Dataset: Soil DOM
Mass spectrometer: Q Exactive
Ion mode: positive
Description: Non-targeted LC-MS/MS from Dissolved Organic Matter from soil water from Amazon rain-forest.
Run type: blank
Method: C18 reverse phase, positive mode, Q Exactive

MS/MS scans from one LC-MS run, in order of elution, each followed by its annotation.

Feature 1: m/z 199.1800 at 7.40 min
83.0853 11 C6H11+
100.0752 76 C5H10NO+ (loss of C6H13N)
117.1017 5 C5H13N2O+ (loss of C6H10)
199.1794 100 precursor
Identity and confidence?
Ion C11H23N2O+, likely [M+H]+ of C11H22N2O; structure open.

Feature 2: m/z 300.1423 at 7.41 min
117.0540 41 C5H9O3+
121.0642 62 C8H9O+
149.0591 100 C9H9O2+
223.0954 7 C12H15O4+ (loss of C2H7NO2)
Which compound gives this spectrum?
The ion is C14H22NO6+.

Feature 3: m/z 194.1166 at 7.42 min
107.0487 4 C7H7O+ (loss of C4H9NO)
135.0434 49 C8H7O2+ (loss of C3H9N)
194.1166 100 precursor
Annotation?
The ion is C11H16NO2+.

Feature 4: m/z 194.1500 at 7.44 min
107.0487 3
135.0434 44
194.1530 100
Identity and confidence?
Not annotated.

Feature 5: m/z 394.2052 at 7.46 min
87.0438 95 C4H7O2+
101.0593 59 C5H9O2+
119.0697 58 C5H11O3+
155.0694 100 C8H11O3+
173.0800 47 C8H13O4+
187.0955 14 C9H15O4+
191.0905 9 C8H15O5+
205.1061 47 C9H17O5+
241.1061 8
259.1172 20 C12H19O6+
291.1434 19 C13H23O7+
What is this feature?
Ion C17H32NO9+, likely [M+NH4]+ of C17H28O9; structure open. Likely class: Carboxylic acids and derivatives.

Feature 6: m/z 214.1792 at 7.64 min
79.0541 6 C6H7+
81.0697 37 C6H9+
91.0538 12 C7H7+
93.0694 6 C7H9+
95.0851 12 C7H11+
99.0799 4 C6H11O+
105.0695 14 C8H9+
107.0851 5 C8H11+
119.0850 15 C9H11+ (loss of C3H13NO2)
121.1006 9 C9H13+ (loss of C3H11NO2)
123.1162 10 C9H15+ (loss of C3H9NO2)
147.1161 32 C11H15+ (loss of CH9NO2)
162.1269 3 C11H16N+ (loss of CH8O2)
164.1431 7 C11H18N+ (loss of CH6O2)
165.1268 14 C11H17O+ (loss of CH7NO)
182.1532 21 C11H20NO+ (loss of CH4O)
197.1526 14 C12H21O2+ (loss of NH3)
214.1792 100 precursor
What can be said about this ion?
The ion is C12H24NO2+.

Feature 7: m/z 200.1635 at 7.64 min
79.0541 6 C6H7+
81.0697 100 C6H9+
83.0853 6 C6H11+
85.0645 56 C5H9O+
91.0538 10 C7H7+
95.0851 95 C7H11+
97.0645 9 C6H9O+
99.0800 10 C6H11O+
105.0695 14 C8H9+ (loss of C3H13NO2)
119.0850 14 C9H11+ (loss of C2H11NO2)
121.1007 12 C9H13+ (loss of C2H9NO2)
123.1162 17 C9H15+ (loss of C2H7NO2)
128.9503 5
137.1317 9 C10H17+ (loss of CH5NO2)
147.1162 63 C11H15+ (loss of 2 H2O + NH3)
165.1267 44 C11H17O+ (loss of H2O + NH3)
183.1371 23 C11H19O2+ (loss of NH3)
200.1637 10 precursor
Identity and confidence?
The ion is C11H22NO2+.

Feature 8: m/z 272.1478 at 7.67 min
117.0541 100 C5H9O3+
121.0642 14 C8H9O+
133.0641 9 C9H9O+
135.0798 5 C9H11O+
149.0954 12 C10H13O+
177.0903 7 C11H13O2+ (loss of C2H9NO3)
219.1373 8
255.1211 10 C13H19O5+ (loss of NH3)
255.1587 5
Which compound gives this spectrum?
Ion C13H22NO5+, likely [M+NH4]+ of C13H18O5; structure open.

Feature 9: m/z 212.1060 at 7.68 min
88.9522 11
91.0538 100 C7H7+
105.0331 22 C7H5O+
147.9890 5
212.1060 25 precursor
Identity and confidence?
The ion is C14H14NO+. Likely class: Benzene and substituted derivatives.

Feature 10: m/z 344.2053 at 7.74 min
99.0800 36 C6H11O+
109.1008 7 C8H13+
137.0954 6 C9H13O+
165.0903 100 C10H13O2+
169.0490 10 C8H9O4+
179.1064 16 C11H15O2+
207.1004 39
211.0957 44 C11H15O4+
225.1111 49 C12H17O4+
253.1060 10
264.1552 7
309.1693 38
327.1781 17 C17H27O6+ (loss of NH3)
Annotation?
Ion C17H30NO6+, likely [M+NH4]+ of C17H26O6; structure open.

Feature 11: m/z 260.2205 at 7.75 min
88.0754 100 C4H10NO+
106.0859 17 C4H12NO2+
199.1684 67 C12H23O2+ (loss of C2H7NO)
243.1581 5
260.2206 32 precursor
Annotation?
Ion C14H30NO3+, likely [M+H]+ of C14H29NO3; structure open. Likely class: Fatty Acyls.
Ranked candidates for C14H29NO3 [M+H]+: 0.30 N,N-bis(2-hydroxyethyl)decanamide, CCCCCCCCCC(=O)N(CCO)CCO; 0.09 2-(2-hydroxyethylamino)ethyl decanoate, CCCCCCCCCC(=O)OCCNCCO; 0.61 not listed

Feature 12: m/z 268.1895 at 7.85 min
83.0489 45 C5H7O+
83.0853 6 C6H11+
95.0852 20 C7H11+
100.1116 35 C6H14N+
112.0389 14 C5H6NO2+
123.0798 13 C8H11O+
141.0903 22 C8H13O2+
151.0748 100 C9H11O2+
194.1163 5 C11H16NO2+ (loss of C4H10O)
212.1266 7 C11H18NO3+ (loss of C4H8)
250.1793 13 C15H24NO2+ (loss of H2O)
268.1889 26 precursor
Identity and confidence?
Ion C15H26NO3+, likely [M+H]+ of C15H25NO3; structure open.
Ranked candidates for C15H25NO3 [M+H]+: 0.12 CC(C)=CC(=O)CC(C)(O)C(=O)NC1CCCCC1 (in silico); 0.88 not listed

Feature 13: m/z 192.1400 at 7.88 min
100.0752 5 C5H10NO+ (loss of C7H8)
119.0487 100 C8H7O+ (loss of C4H11N)
128.0186 17
133.0642 5 C9H9O+ (loss of C3H9N)
192.1374 97 precursor
Identity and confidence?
The ion is C12H18NO+.

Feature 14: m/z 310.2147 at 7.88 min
80.9478 5
100.1117 30 C6H14N+
133.0643 87 C9H9O+
211.1110 100 C15H15O+ (loss of C6H13N)
310.2148 40 precursor
Identity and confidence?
Ion C21H28NO+, likely [M+H]+ of C21H27NO; structure open.

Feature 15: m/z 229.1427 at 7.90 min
81.0697 5 C6H9+
91.0538 13 C7H7+
95.0853 4 C7H11+
105.0695 8 C8H9+
107.0850 8 C8H11+
109.1007 17 C8H13+
119.0852 4 C9H11+
123.1159 4 C9H15+
133.1006 86 C10H13+ (loss of C2H8O4)
143.0849 6 C11H11+ (loss of CH10O4)
151.1112 45 C10H15O+ (loss of C2H6O3)
161.0954 21 C11H13O+ (loss of CH8O3)
179.1059 22 C11H15O2+ (loss of CH6O2)
197.1167 8 C11H17O3+ (loss of CH4O)
215.1271 100 C11H19O4+ (loss of CH2)
Identity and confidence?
Ion C12H21O4+, likely [M+H]+ of C12H20O4; structure open.

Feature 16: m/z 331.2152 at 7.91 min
134.0958 26 C9H12N+
174.1267 5 C12H16N+
198.1270 4 C14H16N+
238.1580 25 C17H20N+ (loss of C6H7N)
275.1530 3 C19H19N2+ (loss of C4H8)
331.2154 100 precursor
Which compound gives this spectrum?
The ion is C23H27N2+.

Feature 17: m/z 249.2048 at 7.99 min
84.9594 6
97.1008 14 C7H13+
101.0956 7 C6H13O+
115.1113 100 C7H15O+
117.0905 69 C6H13O2+
143.9962 6
149.0592 5
173.1530 62 C10H21O2+ (loss of C3H8O2)
189.0902 16
213.1264 6
231.1371 36
What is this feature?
Ion C13H29O4+, likely [M+H]+ of C13H28O4; structure open. Likely class: Organooxygen compounds.
Ranked candidates for C13H28O4 [M+H]+: 0.30 Tri(propylene glycol) butyl ether, CCCCOCC(C)OCC(C)OCC(C)O; 0.08 2-[2-(2-butoxypropoxy)propoxy]propan-1-ol, CCCCOC(C)COC(C)COC(C)CO; 0.04 1-[1-(2-butoxypropoxy)propan-2-yloxy]propan-2-ol, CCCCOC(C)COCC(C)OCC(C)O; 0.58 not listed

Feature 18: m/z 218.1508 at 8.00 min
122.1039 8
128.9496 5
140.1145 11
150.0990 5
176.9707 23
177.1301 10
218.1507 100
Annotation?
Unknown.

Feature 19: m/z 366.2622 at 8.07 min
88.0754 100 C4H10NO+
106.0857 15 C4H12NO2+
219.1738 43 C15H23O+
297.0296 11
310.1998 15 C17H28NO4+ (loss of C4H8)
315.0399 5
366.2627 76 precursor
Best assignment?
The ion is C21H36NO4+.

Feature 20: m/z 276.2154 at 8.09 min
89.0594 99
107.0699 5 C4H11O3+
109.1006 6 C8H13+
133.0853 29
151.0959 100 C6H15O4+
What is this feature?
Tentative composition C14H30NO4+.

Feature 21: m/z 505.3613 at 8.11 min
83.0490 24 C5H7O+
91.0538 4 C7H7+
93.0695 2 C7H9+
119.0487 32 C8H7O+
120.0803 16 C8H10N+
189.0896 6 C12H13O2+
219.1009 5 C13H15O3+
281.2088 4
311.2198 8 C18H31O4+
505.3614 100 precursor
Which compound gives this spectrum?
Tentative composition C29H49N2O5+.

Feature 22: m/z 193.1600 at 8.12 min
81.0697 16 C6H9+
93.0695 16 C7H9+
95.0852 31 C7H11+ (loss of C6H10O)
97.0644 4 C6H9O+ (loss of C7H12)
107.0849 16 C8H11+ (loss of C5H10O)
109.0642 5 C7H9O+ (loss of C6H12)
109.1008 16 C8H13+ (loss of C5H8O)
119.0492 6
119.0848 28 C9H11+ (loss of C4H10O)
120.0522 6
121.1007 12 C9H13+ (loss of C4H8O)
129.0198 5
133.1003 29 C10H13+ (loss of C3H8O)
135.1162 10 C10H15+ (loss of C3H6O)
147.1159 20 C11H15+ (loss of C2H6O)
149.1318 14 C11H17+ (loss of C2H4O)
175.1472 75 C13H19+ (loss of H2O)
193.1579 100 precursor
Best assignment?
The ion is C13H21O+.

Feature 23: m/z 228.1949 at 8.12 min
81.0697 42 C6H9+
83.0853 37 C6H11+
93.0695 13 C7H9+
95.0851 100 C7H11+
97.0644 9 C6H9O+
97.1008 27 C7H13+
109.1007 66 C8H13+
111.0799 11 C7H11O+
119.0850 19 C9H11+
133.1005 24 C10H13+ (loss of C3H13NO2)
137.0954 10
147.1161 13 C11H15+ (loss of C2H11NO2)
149.1319 8 C11H17+ (loss of C2H9NO2)
151.1475 13 C11H19+ (loss of C2H7NO2)
175.1474 78 C13H19+ (loss of 2 H2O + NH3)
193.1578 33 C13H21O+ (loss of H2O + NH3)
211.1683 11 C13H23O2+ (loss of NH3)
228.1948 15 precursor
What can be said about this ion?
The ion is C13H26NO2+. Likely class: Fatty Acyls.

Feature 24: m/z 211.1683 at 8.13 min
81.0697 55 C6H9+
83.0490 82 C5H7O+
83.0853 35 C6H11+
93.0693 26 C7H9+
95.0851 100 C7H11+
97.0645 18 C6H9O+
97.1008 25 C7H13+
105.0695 17 C8H9+
107.0852 21 C8H11+
109.1008 63 C8H13+
119.0850 41
125.0592 22 C7H9O2+ (loss of C6H14)
133.1007 41 C10H13+ (loss of C3H10O2)
147.1161 19 C11H15+ (loss of C2H8O2)
175.1475 87 C13H19+ (loss of 2 H2O)
193.1214 24
193.1576 34 C13H21O+ (loss of H2O)
211.1680 21 precursor
What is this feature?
The ion is C13H23O2+.

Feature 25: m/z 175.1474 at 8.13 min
79.0541 5 C6H7+ (loss of C7H12)
81.0697 13 C6H9+ (loss of C7H10)
88.0213 16
91.0539 6 C7H7+ (loss of C6H12)
92.9493 5
93.0695 6 C7H9+ (loss of C6H10)
95.0851 7 C7H11+ (loss of C6H8)
104.8714 3
105.0695 19 C8H9+ (loss of C5H10)
107.0850 5 C8H11+ (loss of C5H8)
119.0850 33 C9H11+ (loss of C4H8)
130.0316 13
131.0851 3 C10H11+ (loss of C3H8)
133.1007 28 C10H13+ (loss of C3H6)
147.1161 13 C11H15+ (loss of C2H4)
175.1476 100 precursor
Annotation?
The ion is C13H19+.
Ranked candidates for C13H20O [M+H-H2O]+: 0.12 2,5,5-trimethyl-1,3,6,7-tetrahydronaphthalen-2-ol, CC1(O)CC=C2C(=CCCC2(C)C)C1; 0.03 CC1=CC2=CC(O)CC(C)(C)C2CC1 (in silico); 0.85 not listed

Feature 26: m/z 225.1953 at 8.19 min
81.0696 10 C6H9+
93.0696 8 C7H9+
95.0851 8 C7H11+
96.0805 5 C6H10N+
107.0850 8 C8H11+
110.0962 6 C7H12N+
121.1010 10 C9H13+
124.1115 13 C8H14N+
137.9704 5
138.1273 8 C9H16N+ (loss of C4H9NO)
147.1165 8 C11H15+ (loss of C2H10N2O)
160.9862 6
163.1477 6 C12H19+ (loss of CH6N2O)
165.0903 12
180.1739 100 C12H22N+ (loss of CH3NO)
193.1207 7
208.1692 11 C13H22NO+ (loss of NH3)
225.1960 9 precursor
Annotation?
Ion C13H25N2O+, likely [M+H]+ of C13H24N2O; structure open.

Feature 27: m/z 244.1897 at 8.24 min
81.0697 7 C6H9+
83.0853 8 C6H11+
93.0695 6 C7H9+
107.0850 7 C8H11+
111.0800 4 C7H11O+
121.1007 5 C9H13+
149.1319 28 C11H17+ (loss of C2H9NO3)
159.1162 6 C12H15+ (loss of CH11NO3)
166.1583 22 C11H20N+ (loss of C2H6O3)
167.1423 15 C11H19O+ (loss of C2H7NO2)
177.1266 4 C12H17O+ (loss of CH9NO2)
184.1686 5 C11H22NO+ (loss of C2H4O2)
194.1531 6 C12H20NO+ (loss of CH6O2)
212.1635 100 C12H22NO2+ (loss of CH4O)
Best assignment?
Ion C13H26NO3+, likely [M+H]+ of C13H25NO3; structure open. Likely class: Fatty Acyls.

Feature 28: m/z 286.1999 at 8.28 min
95.0487 10 C6H7O+
101.0593 6 C5H9O2+
107.0487 37 C7H7O+
115.0749 4 C6H11O2+
116.0524 5
117.0905 46 C6H13O2+
123.1163 4 C9H15+
127.0748 5 C7H11O2+
133.0644 6 C9H9O+
135.0798 100 C9H11O+
175.1319 5 C9H19O3+
193.1217 11 C12H17O2+ (loss of C3H11NO2)
251.1633 23 C15H23O3+ (loss of H2O + NH3)
269.1734 27 C15H25O4+ (loss of NH3)
What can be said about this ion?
The ion is C15H28NO4+. Likely class: Phenol ethers.

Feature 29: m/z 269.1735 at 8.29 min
95.0487 15 C6H7O+
107.0487 55 C7H7O+
117.0907 17 C6H13O2+
135.0798 100 C9H11O+
237.1470 12 C14H21O3+ (loss of CH4O)
251.1628 6 C15H23O3+ (loss of H2O)
Which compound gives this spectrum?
The ion is C15H25O4+. Likely class: Phenol ethers. Co-elutes with 28, which gives this ion as a fragment: possibly formed in the source.
